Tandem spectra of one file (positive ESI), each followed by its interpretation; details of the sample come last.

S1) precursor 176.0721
{"mzs": [84.9609, 86.0029, 95.0524, 97.0658, 99.0033, 102.9730, 103.0529, 119.0837, 130.0663, 131.0605, 131.8478, 135.0020, 147.0792, 148.0774, 149.0206, 158.0665, 167.0266, 176.0727], "intensities": [16, 8, 10, 9, 9, 16, 9, 9, 100, 8, 8, 10, 8, 12, 12, 14, 9, 13], "assignment": ["", "", "", "", "", "", "C8H7+ (loss of C2H3NO2)", "", "C9H8N+ (loss of CH2O2)", "", "", "", "", "C9H10NO+ (loss of CO)", "", "", "", "precursor"]}
Result: C10H10NO2+; most likely C10H9NO2 as [M+H]+. No structure assigned. Confidence 0.90. tR 68 s.
Ranked candidates for C10H9NO2 [M+H]+: Indole-3-acetic acid, O=C(O)Cc1c[nH]c2ccccc12 (0.13); 2-Methylquinoline-3,4-diol, Cc1nc2ccccc2c(O)c1O (0.03); none of these (0.84)

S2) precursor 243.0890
{"mzs": [84.0527, 103.0566, 104.0509, 116.0558, 118.0646, 121.0658, 130.0670, 145.0757, 157.0644, 170.0719, 172.0647, 172.0881, 173.0960, 198.0681, 199.0680, 200.0841, 216.0771, 243.0878], "intensities": [10, 11, 9, 10, 11, 8, 19, 53, 25, 47, 13, 100, 8, 82, 9, 8, 58, 85], "assignment": ["", "", "", "", "C8H8N+", "", "", "C9H9N2+ (loss of C3H2N2O2)", "", "C10H8N3+ (loss of C2H3NO2)", "", "C10H10N3+ (loss of C2HNO2)", "", "C11H8N3O+ (loss of CH3NO)", "", "C11H10N3O+ (loss of HNCO)", "C11H10N3O2+ (loss of HCN)", "precursor"]}
Result: Formula C12H10N4O2, ion [M+H]+. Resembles lumichrome (Cc1cc2nc3[nH]c(=O)[nH]c(=O)c3nc2cc1C) but not peak for peak; possibly an isomer. tR 154 s.

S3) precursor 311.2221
{"mzs": [79.0556, 81.0724, 83.0508, 91.0563, 92.0516, 93.0709, 95.0503, 95.0862, 105.0448, 105.0712, 107.0874, 109.0657, 121.0655, 125.0577, 177.1291, 275.2021, 293.2121, 294.2167], "intensities": [42, 13, 14, 15, 11, 15, 13, 8, 9, 11, 8, 12, 21, 9, 7, 13, 100, 20], "assignment": ["C6H7+", "", "C5H7O+", "", "", "C7H9+", "C6H7O+", "C7H11+", "", "C8H9+", "", "C7H9O+", "C8H9O+", "", "C12H17O+", "C18H27O2+ (loss of 2 H2O)", "C18H29O3+ (loss of H2O)", ""]}
Result: Composition C18H31O4+; not identified further. Confidence 0.97. tR 204 s.

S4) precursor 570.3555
{"mzs": [81.0719, 86.0988, 87.1018, 91.0567, 93.0726, 98.9852, 104.1088, 125.0021, 143.0123, 184.0754, 185.0806, 568.3475, 570.3563], "intensities": [4, 59, 3, 4, 3, 4, 33, 59, 2, 100, 5, 3, 18], "assignment": ["", "", "", "", "", "H4O4P+", "", "", "", "C12H10NO+", "", "", "precursor"]}
Result: Composition C30H53NO7P+; not identified further. Class: Glycerophospholipids. Confidence 1.00. tR 212 s.

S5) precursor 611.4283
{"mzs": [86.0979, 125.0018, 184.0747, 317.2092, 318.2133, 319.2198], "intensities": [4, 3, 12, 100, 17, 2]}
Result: Composition C36H60NaO6+; not identified further. Confidence 0.97. tR 217 s.

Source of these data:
Species: Mus musculus
Acquired on: maXis
Health: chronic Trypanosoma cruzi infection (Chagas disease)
Material: heart tissue
Project: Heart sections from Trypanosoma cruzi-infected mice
